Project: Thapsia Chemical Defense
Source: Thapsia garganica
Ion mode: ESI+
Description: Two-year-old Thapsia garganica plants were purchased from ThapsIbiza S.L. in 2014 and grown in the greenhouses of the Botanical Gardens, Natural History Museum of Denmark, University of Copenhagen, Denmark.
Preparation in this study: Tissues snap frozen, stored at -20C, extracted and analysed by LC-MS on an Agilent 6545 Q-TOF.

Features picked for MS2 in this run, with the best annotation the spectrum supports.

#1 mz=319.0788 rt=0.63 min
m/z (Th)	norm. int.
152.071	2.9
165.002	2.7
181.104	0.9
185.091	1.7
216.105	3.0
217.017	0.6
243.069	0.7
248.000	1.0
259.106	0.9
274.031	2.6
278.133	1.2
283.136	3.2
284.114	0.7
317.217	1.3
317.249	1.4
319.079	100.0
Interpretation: Unassigned.

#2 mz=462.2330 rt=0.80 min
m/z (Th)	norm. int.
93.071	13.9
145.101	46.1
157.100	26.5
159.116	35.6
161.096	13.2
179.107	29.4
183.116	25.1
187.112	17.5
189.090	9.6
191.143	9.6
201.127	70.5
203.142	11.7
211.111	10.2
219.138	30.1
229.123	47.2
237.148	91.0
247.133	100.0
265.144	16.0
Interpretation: Likely formula C21H32O10 ([M+NH4]+, ion C21H36NO10+). Likely class: Prenol lipids.
Fragment ions: 145.101 = C11H13+; 157.100 = C12H13+; 159.116 = C12H15+; 161.096 = C11H13O+; 179.107 = C11H15O2+; 183.116 = C14H15+; 187.112 = C13H15O+; 189.090 = C12H13O2+; 191.143 = C13H19O+; 201.127 = C14H17O+; 203.142 = C14H19O+; 211.111 = C15H15O+; 219.138 = C14H19O2+; 229.123 = C15H17O2+; 237.148 = C14H21O3+; 247.133 = C15H19O3+; 265.144 = C15H21O4+

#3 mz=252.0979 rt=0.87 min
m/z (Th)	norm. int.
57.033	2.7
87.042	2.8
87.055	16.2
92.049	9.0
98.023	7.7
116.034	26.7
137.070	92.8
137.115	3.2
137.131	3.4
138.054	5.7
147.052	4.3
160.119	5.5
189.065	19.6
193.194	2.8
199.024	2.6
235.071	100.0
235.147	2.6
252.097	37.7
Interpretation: Likely formula C11H13N3O4 ([M+H]+, ion C11H14N3O4+). Likely class: Carboxylic acids and derivatives.
Fragment ions: 87.055 = C3H7N2O+; 92.049 = C6H6N+; 98.023 = C4H4NO2+; 116.034 = C4H6NO3+; 137.070 = C7H9N2O+; 138.054 = C7H8NO2+; 189.065 = C10H9N2O2+ (loss of CH5NO2); 235.071 = C11H11N2O4+ (loss of NH3); 252.097 = precursor

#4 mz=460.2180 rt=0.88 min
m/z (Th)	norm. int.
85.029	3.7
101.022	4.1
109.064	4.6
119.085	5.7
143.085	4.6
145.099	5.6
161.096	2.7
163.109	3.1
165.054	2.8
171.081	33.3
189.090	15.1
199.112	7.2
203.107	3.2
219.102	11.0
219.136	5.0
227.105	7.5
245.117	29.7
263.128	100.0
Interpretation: Likely formula C21H30O10 ([M+NH4]+, ion C21H34NO10+).
Fragment ions: 101.022 = C4H5O3+; 109.064 = C7H9O+; 119.085 = C9H11+; 143.085 = C11H11+; 171.081 = C12H11O+; 189.090 = C12H13O2+; 199.112 = C14H15O+; 219.102 = C13H15O3+; 219.136 = C14H19O2+; 227.105 = C15H15O2+; 245.117 = C15H17O3+; 263.128 = C15H19O4+

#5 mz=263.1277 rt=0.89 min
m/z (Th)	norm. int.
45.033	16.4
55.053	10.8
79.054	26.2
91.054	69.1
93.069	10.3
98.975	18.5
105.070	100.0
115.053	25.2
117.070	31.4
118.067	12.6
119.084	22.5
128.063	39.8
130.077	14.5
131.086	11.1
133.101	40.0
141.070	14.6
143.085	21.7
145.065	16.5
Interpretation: The ion is C15H19O4+. Co-elutes with 4, which gives this ion as a fragment: possibly formed in the source.
Fragment ions: 45.033 = C2H5O+; 55.053 = C4H7+; 79.054 = C6H7+; 91.054 = C7H7+; 93.069 = C7H9+; 105.070 = C8H9+; 115.053 = C9H7+; 117.070 = C9H9+; 119.084 = C9H11+; 128.063 = C10H8+•; 130.077 = C10H10+•; 131.086 = C10H11+; 133.101 = C10H13+; 141.070 = C11H9+; 143.085 = C11H11+; 145.065 = C10H9O+

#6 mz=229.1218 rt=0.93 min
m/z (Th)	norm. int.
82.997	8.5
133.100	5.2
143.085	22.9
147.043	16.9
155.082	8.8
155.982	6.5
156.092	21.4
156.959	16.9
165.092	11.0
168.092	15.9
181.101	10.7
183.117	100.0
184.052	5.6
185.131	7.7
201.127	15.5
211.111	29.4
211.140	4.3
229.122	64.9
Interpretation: The ion is C15H17O2+.
Fragment ions: 133.100 = C10H13+ (loss of C5H4O2); 143.085 = C11H11+ (loss of C4H6O2); 147.043 = C9H7O2+ (loss of C6H10); 168.092 = C13H12+•; 181.101 = C14H13+ (loss of CH4O2); 183.117 = C14H15+ (loss of CH2O2); 185.131 = C14H17+ (loss of CO2); 201.127 = C14H17O+ (loss of CO); 211.111 = C15H15O+ (loss of H2O); 229.122 = precursor

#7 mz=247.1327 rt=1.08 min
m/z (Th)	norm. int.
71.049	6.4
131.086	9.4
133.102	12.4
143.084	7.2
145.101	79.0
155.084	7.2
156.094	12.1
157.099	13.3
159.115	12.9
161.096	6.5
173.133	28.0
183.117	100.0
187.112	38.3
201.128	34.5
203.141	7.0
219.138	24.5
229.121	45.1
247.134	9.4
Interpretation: The ion is C15H19O3+.
Fragment ions: 71.049 = C4H7O+; 131.086 = C10H11+; 133.102 = C10H13+; 143.084 = C11H11+; 145.101 = C11H13+; 155.084 = C12H11+ (loss of C3H8O3); 156.094 = C12H12+•; 161.096 = C11H13O+ (loss of C4H6O2); 173.133 = C13H17+ (loss of C2H2O3); 183.117 = C14H15+ (loss of CH2O2 + H2O); 187.112 = C13H15O+ (loss of C2H4O2); 201.128 = C14H17O+ (loss of CH2O2); 203.141 = C14H19O+ (loss of CO2); 219.138 = C14H19O2+ (loss of CO); 229.121 = C15H17O2+ (loss of H2O); 247.134 = precursor

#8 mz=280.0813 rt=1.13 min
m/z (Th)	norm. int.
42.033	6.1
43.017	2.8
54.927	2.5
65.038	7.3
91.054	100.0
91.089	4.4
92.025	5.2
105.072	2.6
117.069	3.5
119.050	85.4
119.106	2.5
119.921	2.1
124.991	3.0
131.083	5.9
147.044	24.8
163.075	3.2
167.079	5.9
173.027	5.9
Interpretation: The ion is C13H14NO6+. Likely class: Carboxylic acids and derivatives.
Fragment ions: 42.033 = C2H4N+; 65.038 = C5H5+; 91.054 = C7H7+; 119.050 = C8H7O+; 147.044 = C9H7O2+

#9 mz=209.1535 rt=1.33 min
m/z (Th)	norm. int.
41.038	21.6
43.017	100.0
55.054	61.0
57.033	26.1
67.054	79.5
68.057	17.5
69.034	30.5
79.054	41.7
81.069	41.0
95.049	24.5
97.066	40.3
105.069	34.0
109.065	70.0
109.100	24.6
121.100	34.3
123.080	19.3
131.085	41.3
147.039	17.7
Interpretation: Likely formula C13H20O2 ([M+H]+, ion C13H21O2+).
Fragment ions: 41.038 = C3H5+; 43.017 = C2H3O+; 55.054 = C4H7+; 57.033 = C3H5O+; 67.054 = C5H7+; 69.034 = C4H5O+; 79.054 = C6H7+; 81.069 = C6H9+; 95.049 = C6H7O+; 105.069 = C8H9+; 109.065 = C7H9O+; 109.100 = C8H13+; 121.100 = C9H13+ (loss of C4H8O2); 123.080 = C8H11O+ (loss of C5H10O); 131.085 = C10H11+ (loss of C3H10O2)
Ranked candidates for C13H20O2 [M+H]+: CC(=O)C=CC12OC1(C)CCCC2(C)C 0.26; hydroxy-beta-ionone, CC(=O)C=CC1=C(C)CC(O)CC1(C)C 0.04; other 0.70

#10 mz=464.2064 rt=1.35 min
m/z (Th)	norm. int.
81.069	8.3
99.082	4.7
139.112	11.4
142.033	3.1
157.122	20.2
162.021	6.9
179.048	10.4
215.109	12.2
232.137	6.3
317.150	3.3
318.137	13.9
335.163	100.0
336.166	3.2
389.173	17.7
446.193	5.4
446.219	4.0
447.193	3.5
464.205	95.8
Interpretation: Likely formula C19H33N3O8S ([M+H]+, ion C19H34N3O8S+).
Fragment ions: 81.069 = C6H9+; 139.112 = C9H15O+; 157.122 = C9H17O2+; 162.021 = C5H8NO3S+; 215.109 = C11H19O2S+; 232.137 = C11H22NO2S+; 318.137 = C14H24NO5S+; 335.163 = C14H27N2O5S+; 389.173 = C17H29N2O6S+ (loss of C2H5NO2); 446.193 = C19H32N3O7S+ (loss of H2O); 464.205 = precursor

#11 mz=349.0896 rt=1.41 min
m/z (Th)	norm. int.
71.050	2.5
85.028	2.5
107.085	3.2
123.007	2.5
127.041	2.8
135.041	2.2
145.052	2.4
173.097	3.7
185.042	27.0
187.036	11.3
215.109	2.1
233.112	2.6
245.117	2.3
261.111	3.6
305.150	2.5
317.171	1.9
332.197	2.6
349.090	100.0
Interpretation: Likely formula C15H18O8 ([M+Na]+, ion C15H18NaO8+).
Fragment ions: 85.028 = C4H5O2+; 107.085 = C8H11+; 135.041 = C6H8NaO2+; 173.097 = C12H13O+; 185.042 = C6H10NaO5+; 187.036 = C9H8NaO3+; 233.112 = C12H18NaO3+; 349.090 = precursor
Ranked candidates for C15H18O8 [M+Na]+: O=C(O)C=Cc1ccccc1OC1OC(CO)C(O)C(O)C1O 0.10; O=C(C=C(O)c1ccccc1)OC1OC(CO)C(O)C(O)C1O 0.08; O=CC=Cc1ccc(O)c(OC2OC(CO)C(O)C(O)C2O)c1 0.06; other 0.76

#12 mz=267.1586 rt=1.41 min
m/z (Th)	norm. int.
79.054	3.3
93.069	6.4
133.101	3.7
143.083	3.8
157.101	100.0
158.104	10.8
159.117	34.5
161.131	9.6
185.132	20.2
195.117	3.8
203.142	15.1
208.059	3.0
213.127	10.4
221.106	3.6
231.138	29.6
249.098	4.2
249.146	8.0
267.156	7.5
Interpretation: The ion is C15H23O4+.
Fragment ions: 93.069 = C7H9+; 157.101 = C12H13+; 159.117 = C12H15+; 161.131 = C12H17+; 185.132 = C14H17+ (loss of CH6O4); 203.142 = C14H19O+ (loss of CH2O2 + H2O); 213.127 = C15H17O+ (loss of 3 H2O); 231.138 = C15H19O2+ (loss of 2 H2O); 267.156 = precursor

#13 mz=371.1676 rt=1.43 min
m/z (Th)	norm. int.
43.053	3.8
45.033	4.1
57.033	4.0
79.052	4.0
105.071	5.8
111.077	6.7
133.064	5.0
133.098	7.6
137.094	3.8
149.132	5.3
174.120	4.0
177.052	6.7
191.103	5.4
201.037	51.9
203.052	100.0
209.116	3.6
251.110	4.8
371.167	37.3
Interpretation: Likely formula C16H28O8 ([M+Na]+, ion C16H28NaO8+).
Fragment ions: 45.033 = C2H5O+; 105.071 = C8H9+; 111.077 = C5H12NaO+; 133.064 = C9H9O+; 149.132 = C11H17+; 177.052 = C8H10NaO3+; 191.103 = C10H16NaO2+; 201.037 = C6H10NaO6+; 203.052 = C6H12NaO6+; 251.110 = C10H19O7+; 371.167 = precursor

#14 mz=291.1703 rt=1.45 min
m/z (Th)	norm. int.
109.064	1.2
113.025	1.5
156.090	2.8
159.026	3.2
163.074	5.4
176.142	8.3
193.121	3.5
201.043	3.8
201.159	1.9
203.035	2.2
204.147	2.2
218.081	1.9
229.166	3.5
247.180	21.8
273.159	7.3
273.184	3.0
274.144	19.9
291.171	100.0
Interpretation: Likely formula C16H22N2O3 ([M+H]+, ion C16H23N2O3+).
Fragment ions: 109.064 = C7H9O+; 163.074 = C10H11O2+; 176.142 = C12H18N+; 193.121 = C12H17O2+ (loss of C4H6N2O); 218.081 = C12H12NO3+ (loss of C4H11N); 247.180 = C15H23N2O+ (loss of CO2); 273.159 = C16H21N2O2+ (loss of H2O); 274.144 = C16H20NO3+ (loss of NH3); 291.171 = precursor

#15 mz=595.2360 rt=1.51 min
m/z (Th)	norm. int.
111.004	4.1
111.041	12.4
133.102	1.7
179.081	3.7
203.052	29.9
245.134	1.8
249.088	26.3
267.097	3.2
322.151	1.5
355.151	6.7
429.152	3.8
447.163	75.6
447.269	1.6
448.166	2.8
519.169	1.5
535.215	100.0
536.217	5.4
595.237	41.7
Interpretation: Likely formula C27H40O13 ([M+Na]+, ion C27H40NaO13+). Likely class: Prenol lipids.
Fragment ions: 111.004 = C3H4NaO3+; 111.041 = C4H8NaO2+; 203.052 = C6H12NaO6+; 249.088 = C15H14NaO2+; 355.151 = C19H24NaO5+; 447.163 = C21H28NaO9+; 595.237 = precursor

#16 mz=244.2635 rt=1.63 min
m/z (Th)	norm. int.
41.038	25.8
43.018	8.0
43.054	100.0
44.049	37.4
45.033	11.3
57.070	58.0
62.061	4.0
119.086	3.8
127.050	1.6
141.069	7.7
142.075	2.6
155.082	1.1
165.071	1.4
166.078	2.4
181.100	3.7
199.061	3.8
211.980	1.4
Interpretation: Likely formula C15H33NO ([M+H]+, ion C15H34NO+).
Fragment ions: 41.038 = C3H5+; 43.018 = C2H3O+; 43.054 = C3H7+; 44.049 = C2H6N+; 45.033 = C2H5O+; 57.070 = C4H9+; 62.061 = C2H8NO+
Ranked candidates for C15H33NO [M+H]+: 2-(tridecan-2-ylamino)ethanol, CCCCCCCCCCCC(C)NCCO 0.45; 2-tridecoxyethanamine, CCCCCCCCCCCCCOCCN 0.05; other 0.50

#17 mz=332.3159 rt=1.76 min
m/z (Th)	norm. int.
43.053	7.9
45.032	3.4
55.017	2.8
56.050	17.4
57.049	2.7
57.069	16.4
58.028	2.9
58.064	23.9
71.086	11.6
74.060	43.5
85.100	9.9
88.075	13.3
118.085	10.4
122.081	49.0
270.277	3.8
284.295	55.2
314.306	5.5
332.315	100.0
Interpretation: The ion is C19H42NO3+. Likely class: Organonitrogen compounds.
Fragment ions: 43.053 = C3H7+; 45.032 = C2H5O+; 55.017 = C3H3O+; 56.050 = C3H6N+; 57.069 = C4H9+; 58.028 = C2H4NO+; 58.064 = C3H8N+; 71.086 = C5H11+; 74.060 = C3H8NO+; 85.100 = C6H13+; 88.075 = C4H10NO+; 118.085 = C5H12NO2+; 122.081 = C4H12NO3+; 270.277 = C17H36NO+ (loss of C2H6O2); 284.295 = C18H38NO+ (loss of CH4O2); 314.306 = C19H40NO2+ (loss of H2O); 332.315 = precursor
Ranked candidates for C19H42NO3 [M]+: CCCCCCCCCCCCCCC[N+](O)(CCO)CCO (in silico) 0.14; other 0.86

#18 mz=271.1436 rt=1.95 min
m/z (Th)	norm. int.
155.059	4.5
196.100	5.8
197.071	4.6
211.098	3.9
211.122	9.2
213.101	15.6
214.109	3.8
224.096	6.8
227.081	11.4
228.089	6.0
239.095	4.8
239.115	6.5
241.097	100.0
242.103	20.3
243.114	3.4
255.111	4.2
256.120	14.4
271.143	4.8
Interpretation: Likely formula C16H18N2O2 ([M+H]+, ion C16H19N2O2+).
Fragment ions: 155.059 = C10H7N2+; 197.071 = C12H9N2O+ (loss of C4H10O); 211.122 = C14H15N2+ (loss of C2H4O2); 213.101 = C13H13N2O+ (loss of C3H6O); 227.081 = C13H11N2O2+ (loss of C3H8); 241.097 = C14H13N2O2+ (loss of C2H6); 255.111 = C15H15N2O2+ (loss of CH4); 256.120 = C15H16N2O2+•; 271.143 = precursor

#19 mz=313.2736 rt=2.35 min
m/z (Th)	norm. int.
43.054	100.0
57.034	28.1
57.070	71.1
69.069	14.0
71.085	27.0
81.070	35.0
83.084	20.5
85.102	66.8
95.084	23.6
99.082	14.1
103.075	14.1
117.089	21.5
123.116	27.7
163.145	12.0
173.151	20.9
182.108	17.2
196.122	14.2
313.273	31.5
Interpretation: The ion is C19H37O3+.
Fragment ions: 43.054 = C3H7+; 57.034 = C3H5O+; 57.070 = C4H9+; 69.069 = C5H9+; 71.085 = C5H11+; 81.070 = C6H9+; 83.084 = C6H11+; 85.102 = C6H13+; 103.075 = C5H11O2+; 123.116 = C9H15+; 313.273 = precursor

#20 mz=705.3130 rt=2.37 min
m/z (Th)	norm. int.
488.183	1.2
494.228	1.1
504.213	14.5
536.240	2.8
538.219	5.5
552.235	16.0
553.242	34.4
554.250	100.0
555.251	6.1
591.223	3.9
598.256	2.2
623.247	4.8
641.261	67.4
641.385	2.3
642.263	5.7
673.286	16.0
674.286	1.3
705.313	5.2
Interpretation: Unassigned.

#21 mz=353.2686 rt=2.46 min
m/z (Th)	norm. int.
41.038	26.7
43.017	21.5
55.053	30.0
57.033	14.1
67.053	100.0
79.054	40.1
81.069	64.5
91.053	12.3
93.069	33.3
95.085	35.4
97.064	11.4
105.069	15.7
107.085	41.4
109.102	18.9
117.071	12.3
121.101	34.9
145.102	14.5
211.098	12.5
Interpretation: The ion is C21H37O4+. Likely class: Fatty Acyls.
Fragment ions: 41.038 = C3H5+; 43.017 = C2H3O+; 55.053 = C4H7+; 57.033 = C3H5O+; 67.053 = C5H7+; 79.054 = C6H7+; 81.069 = C6H9+; 91.053 = C7H7+; 93.069 = C7H9+; 95.085 = C7H11+; 97.064 = C6H9O+; 105.069 = C8H9+; 107.085 = C8H11+; 109.102 = C8H13+; 121.101 = C9H13+

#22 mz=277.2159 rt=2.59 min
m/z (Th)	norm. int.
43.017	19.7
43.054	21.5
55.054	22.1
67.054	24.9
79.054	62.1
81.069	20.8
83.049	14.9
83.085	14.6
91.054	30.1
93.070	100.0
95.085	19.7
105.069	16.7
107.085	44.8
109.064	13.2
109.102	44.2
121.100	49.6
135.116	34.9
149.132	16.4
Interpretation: The ion is C18H29O2+. Likely class: Fatty Acyls.
Fragment ions: 43.017 = C2H3O+; 43.054 = C3H7+; 55.054 = C4H7+; 67.054 = C5H7+; 79.054 = C6H7+; 81.069 = C6H9+; 83.049 = C5H7O+; 83.085 = C6H11+; 91.054 = C7H7+; 93.070 = C7H9+; 95.085 = C7H11+; 105.069 = C8H9+; 107.085 = C8H11+; 109.064 = C7H9O+; 121.100 = C9H13+; 135.116 = C10H15+; 149.132 = C11H17+

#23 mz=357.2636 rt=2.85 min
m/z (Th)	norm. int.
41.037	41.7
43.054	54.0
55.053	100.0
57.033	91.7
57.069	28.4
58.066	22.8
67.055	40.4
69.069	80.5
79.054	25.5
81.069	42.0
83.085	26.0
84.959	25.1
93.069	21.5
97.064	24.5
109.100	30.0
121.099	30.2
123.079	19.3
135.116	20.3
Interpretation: Likely formula C20H36O5 ([M+H]+, ion C20H37O5+).
Fragment ions: 41.037 = C3H5+; 43.054 = C3H7+; 55.053 = C4H7+; 57.033 = C3H5O+; 57.069 = C4H9+; 67.055 = C5H7+; 69.069 = C5H9+; 79.054 = C6H7+; 81.069 = C6H9+; 83.085 = C6H11+; 93.069 = C7H9+; 97.064 = C6H9O+; 109.100 = C8H13+; 123.079 = C8H11O+; 135.116 = C10H15+

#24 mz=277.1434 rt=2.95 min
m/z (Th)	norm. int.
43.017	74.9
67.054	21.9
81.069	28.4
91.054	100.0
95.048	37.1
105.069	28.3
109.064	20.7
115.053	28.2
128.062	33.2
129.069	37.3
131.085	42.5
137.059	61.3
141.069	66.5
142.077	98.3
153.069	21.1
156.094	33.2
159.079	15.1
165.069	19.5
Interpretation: The ion is C16H21O4+.
Fragment ions: 43.017 = C2H3O+; 67.054 = C5H7+; 81.069 = C6H9+; 91.054 = C7H7+; 95.048 = C6H7O+; 105.069 = C8H9+; 109.064 = C7H9O+; 115.053 = C9H7+; 128.062 = C10H8+•; 129.069 = C10H9+; 131.085 = C10H11+; 137.059 = C8H9O2+; 141.069 = C11H9+; 142.077 = C11H10+•; 156.094 = C12H12+•; 159.079 = C11H11O+; 165.069 = C13H9+

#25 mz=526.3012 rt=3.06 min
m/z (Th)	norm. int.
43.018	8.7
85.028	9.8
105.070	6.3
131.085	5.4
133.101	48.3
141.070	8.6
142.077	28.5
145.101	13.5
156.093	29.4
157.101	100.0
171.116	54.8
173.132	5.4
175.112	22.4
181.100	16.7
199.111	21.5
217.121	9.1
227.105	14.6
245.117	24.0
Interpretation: Likely formula C27H40O9 ([M+NH4]+, ion C27H44NO9+).
Fragment ions: 43.018 = C2H3O+; 85.028 = C4H5O2+; 105.070 = C8H9+; 131.085 = C10H11+; 133.101 = C10H13+; 141.070 = C11H9+; 142.077 = C11H10+•; 145.101 = C11H13+; 156.093 = C12H12+•; 157.101 = C12H13+; 171.116 = C13H15+; 173.132 = C13H17+; 175.112 = C12H15O+; 181.100 = C14H13+; 199.111 = C14H15O+; 217.121 = C14H17O2+; 227.105 = C15H15O2+; 245.117 = C15H17O3+

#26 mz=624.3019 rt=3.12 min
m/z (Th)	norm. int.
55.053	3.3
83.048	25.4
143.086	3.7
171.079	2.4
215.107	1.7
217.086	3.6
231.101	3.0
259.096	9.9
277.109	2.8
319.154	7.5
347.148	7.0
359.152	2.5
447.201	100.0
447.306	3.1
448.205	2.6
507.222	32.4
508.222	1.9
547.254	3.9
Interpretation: Likely formula C31H42O12 ([M+NH4]+, ion C31H46NO12+). Likely class: Carboxylic acids and derivatives.
Fragment ions: 83.048 = C5H7O+; 259.096 = C15H15O4+; 319.154 = C18H23O5+; 347.148 = C19H23O6+; 447.201 = C24H31O8+; 507.222 = C26H35O10+
Ranked candidates for C31H42O12 [M+NH4]+: CC=C(C)C(=O)OC1C(C)=C2C(C1OC(=O)C(C)=CC)C(C)(OC(C)=O)CC(OC(=O)CCC)C1(O)C2OC(=O)C1(C)O 0.19; CC=C(C)C(=O)OC1C(C)=C2C(C1OC(=O)C=C(C)C)C(C)(OC(C)=O)CC(OC(=O)CCC)C1(O)C2OC(=O)C1(C)O (in silico) 0.06; other 0.75

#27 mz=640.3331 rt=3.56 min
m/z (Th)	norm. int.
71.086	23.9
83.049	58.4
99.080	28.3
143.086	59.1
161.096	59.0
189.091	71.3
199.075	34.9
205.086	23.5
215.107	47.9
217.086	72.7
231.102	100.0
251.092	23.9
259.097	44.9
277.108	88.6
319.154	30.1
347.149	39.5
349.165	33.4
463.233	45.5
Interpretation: Likely formula C32H46O12 ([M+NH4]+, ion C32H50NO12+). Likely class: Carboxylic acids and derivatives.
Fragment ions: 71.086 = C5H11+; 83.049 = C5H7O+; 99.080 = C6H11O+; 143.086 = C11H11+; 161.096 = C11H13O+; 189.091 = C12H13O2+; 199.075 = C13H11O2+; 205.086 = C12H13O3+; 215.107 = C14H15O2+; 217.086 = C13H13O3+; 231.102 = C14H15O3+; 251.092 = C13H15O5+; 259.097 = C15H15O4+; 277.108 = C15H17O5+; 319.154 = C18H23O5+; 347.149 = C19H23O6+; 349.165 = C19H25O6+; 463.233 = C25H35O8+
Ranked candidates for C32H46O12 [M+NH4]+: thapsigargicin, CC=C(C)C(=O)OC1C(C)=C2C(C1OC(=O)CCCCC)C(C)(OC(C)=O)CC(OC(=O)CCC)C1(O)C2OC(=O)C1(C)O 0.43; CC=C(C)C(=O)OC1C(C)=C2C(C1OC(=O)CCCC)C(C)(OC(C)=O)CC(OC(=O)C(C)CC)C1(O)C2OC(=O)C1(C)O 0.07; other 0.50

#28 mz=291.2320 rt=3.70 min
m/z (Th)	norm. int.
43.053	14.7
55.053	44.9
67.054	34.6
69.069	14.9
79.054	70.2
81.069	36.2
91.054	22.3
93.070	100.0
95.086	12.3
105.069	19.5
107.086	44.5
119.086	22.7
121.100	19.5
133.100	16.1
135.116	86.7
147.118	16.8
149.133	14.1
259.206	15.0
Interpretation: The ion is C19H31O2+. Likely class: Fatty Acyls.
Fragment ions: 43.053 = C3H7+; 55.053 = C4H7+; 67.054 = C5H7+; 69.069 = C5H9+; 79.054 = C6H7+; 81.069 = C6H9+; 91.054 = C7H7+; 93.070 = C7H9+; 95.086 = C7H11+; 105.069 = C8H9+; 107.086 = C8H11+; 119.086 = C9H11+; 121.100 = C9H13+; 133.100 = C10H13+; 135.116 = C10H15+; 149.133 = C11H17+; 259.206 = C18H27O+ (loss of CH4O)

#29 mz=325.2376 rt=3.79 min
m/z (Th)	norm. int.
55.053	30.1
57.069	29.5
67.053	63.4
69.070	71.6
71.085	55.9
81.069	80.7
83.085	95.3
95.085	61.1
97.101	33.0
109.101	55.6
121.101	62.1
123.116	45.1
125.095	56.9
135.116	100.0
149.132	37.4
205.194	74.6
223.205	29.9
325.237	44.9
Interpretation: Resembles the [M+H-H2O]+ spectrum of MG 16:1 (m/z 311.2581); the precursor differs by +O -H2. That gives C19H33O4+. Suggests CH2 oxidized to a carbonyl. Treat the relationship as a lead only.
Fragment ions: 55.053 = C4H7+; 57.069 = C4H9+; 67.053 = C5H7+; 69.070 = C5H9+; 71.085 = C5H11+; 81.069 = C6H9+; 83.085 = C6H11+; 95.085 = C7H11+; 97.101 = C7H13+; 109.101 = C8H13+; 121.101 = C9H13+; 123.116 = C9H15+; 125.095 = C8H13O+; 135.116 = C10H15+; 149.132 = C11H17+; 325.237 = precursor
